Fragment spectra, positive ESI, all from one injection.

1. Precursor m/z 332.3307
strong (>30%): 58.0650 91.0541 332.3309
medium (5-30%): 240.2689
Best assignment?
The ion is C23H42N+. Elutes at 10.4 min. CE 50.
Peak assignments: 332.3309 C23H42N+ (precursor) | 240.2689 C16H34N+ loss of C7H8 | 91.0541 C7H7+ | 58.0650 C3H8N+

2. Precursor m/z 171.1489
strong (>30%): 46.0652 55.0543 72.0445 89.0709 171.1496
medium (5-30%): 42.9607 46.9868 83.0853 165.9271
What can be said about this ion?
C9H18N2O, seen as [M+H]+; assigned to 3-Cyclohexyl-1,1-dimethylurea, CN(C)C(=O)NC1CCCCC1. Elutes at 10.4 min. CE 50.
Peak assignments: 171.1496 C9H19N2O+ (precursor) | 89.0709 C3H9N2O+ loss of C6H10 | 83.0853 C6H11+ from *C1CCCCC1 | 72.0445 C3H6NO+ loss of C6H13N | 55.0543 C4H7+ | 46.0652 C2H8N+
Possible structures for C9H18N2O [M+H]+ (probability): 3-Cyclohexyl-1,1-dimethylurea, CN(C)C(=O)NC1CCCCC1: 0.91 | none of these: 0.09

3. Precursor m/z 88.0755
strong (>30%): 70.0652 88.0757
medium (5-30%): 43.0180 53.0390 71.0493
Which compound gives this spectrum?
The ion is C4H10NO+. May be an in-source fragment. Elutes at 10.4 min. CE 50.
Peak assignments: 88.0757 C4H10NO+ (precursor) | 71.0493 C4H7O+ loss of NH3 | 70.0652 C4H8N+ loss of H2O | 53.0390 C4H5+ loss of H2O + NH3 | 43.0180 C2H3O+ loss of C2H7N

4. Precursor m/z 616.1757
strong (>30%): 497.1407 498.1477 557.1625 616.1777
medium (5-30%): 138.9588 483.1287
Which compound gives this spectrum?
Not annotated. Elutes at 10.4 min. CE 50.

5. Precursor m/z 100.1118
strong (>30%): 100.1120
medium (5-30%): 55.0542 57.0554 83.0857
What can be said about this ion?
The ion is C6H14N+. Elutes at 10.4 min. CE 50.
Peak assignments: 100.1120 C6H14N+ (precursor) | 83.0857 C6H11+ loss of NH3 | 55.0542 C4H7+ loss of C2H7N

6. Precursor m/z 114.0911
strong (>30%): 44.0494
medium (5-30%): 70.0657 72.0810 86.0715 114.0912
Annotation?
The ion is C6H12NO+. Elutes at 10.5 min. CE 50.
Peak assignments: 114.0912 C6H12NO+ (precursor) | 72.0810 C4H10N+ loss of C2H2O | 70.0657 C4H8N+ loss of C2H4O | 44.0494 C2H6N+ loss of C4H6O

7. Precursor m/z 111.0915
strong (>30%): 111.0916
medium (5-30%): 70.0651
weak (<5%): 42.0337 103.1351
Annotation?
The ion is C6H11N2+. Elutes at 10.5 min. CE 50.
Peak assignments: 111.0916 C6H11N2+ (precursor) | 70.0651 C4H8N+ loss of C2H3N | 42.0337 C2H4N+ loss of C4H7N

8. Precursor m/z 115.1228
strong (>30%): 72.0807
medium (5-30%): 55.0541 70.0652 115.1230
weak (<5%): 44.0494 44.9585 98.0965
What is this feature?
Likely formula C6H14N2 ([M+H]+, ion C6H15N2+). Elutes at 10.5 min. CE 50.
Peak assignments: 115.1230 C6H15N2+ (precursor) | 98.0965 C6H12N+ loss of NH3 | 72.0807 C4H10N+ loss of C2H5N | 70.0652 C4H8N+ loss of C2H7N | 55.0541 C4H7+ loss of C2H8N2
Possible structures for C6H14N2 [M+H]+ (probability): 2,4,5-trimethylimidazolidine, CC1NC(C)C(C)N1: 0.05 | 2-methyl-1,3-diazepane, CC1NCCCCN1: 0.04 | N'-ethenylbutane-1,4-diamine, C=CNCCCCN: 0.04 | 2-(aziridin-1-yl)-2-methylpropan-1-amine, CC(C)(CN)N1CC1: 0.03 | none of these: 0.84

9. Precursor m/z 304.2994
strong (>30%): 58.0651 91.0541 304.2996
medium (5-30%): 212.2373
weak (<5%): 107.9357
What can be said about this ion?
Benzododecinium, CCCCCCCCCCCC[N+](C)(C)Cc1ccccc1 or a close isomer (C21H38N, [M]+). Class: Benzene and substituted derivatives. Elutes at 10.5 min. CE 50.
Peak assignments: 304.2996 C21H38N+ (precursor) | 212.2373 C14H30N+ loss of C7H8 | 91.0541 C7H7+ | 58.0651 C3H8N+
Possible structures for C21H38N [M]+ (probability): Benzododecinium, CCCCCCCCCCCC[N+](C)(C)Cc1ccccc1: 0.97 | none of these: 0.03

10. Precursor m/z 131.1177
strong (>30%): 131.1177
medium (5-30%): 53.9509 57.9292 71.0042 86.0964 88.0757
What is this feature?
The ion is C6H15N2O+. May be an in-source fragment. Elutes at 10.5 min. CE 50.
Peak assignments: 131.1177 C6H15N2O+ (precursor) | 88.0757 C4H10NO+ loss of C2H5N | 86.0964 C5H12N+ loss of CH3NO

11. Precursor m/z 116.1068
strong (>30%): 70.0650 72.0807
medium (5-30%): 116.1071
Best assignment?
The ion is C6H14NO+. Elutes at 10.5 min. CE 50.
Peak assignments: 116.1071 C6H14NO+ (precursor) | 72.0807 C4H10N+ loss of C2H4O | 70.0650 C4H8N+ loss of C2H6O

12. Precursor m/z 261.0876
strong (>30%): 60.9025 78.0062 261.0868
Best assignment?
C8H18N2O4S, seen as [M+Na]+; assigned to 4-(2-Hydroxyethyl)-1-piperazineethanesulfonic acid, O=S(=O)(O)CCN1CCN(CCO)CC1. Class: Diazinanes. This ion alone may not settle the call. Elutes at 10.5 min. CE 50.

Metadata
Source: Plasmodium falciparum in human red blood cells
Mass spectrometer: Thermo Orbitrap Exploris 240
Dose: 41 µM
Time: 12 h
Health: infected
Material: red blood cells
Strain: PfD7-GFP
Sample: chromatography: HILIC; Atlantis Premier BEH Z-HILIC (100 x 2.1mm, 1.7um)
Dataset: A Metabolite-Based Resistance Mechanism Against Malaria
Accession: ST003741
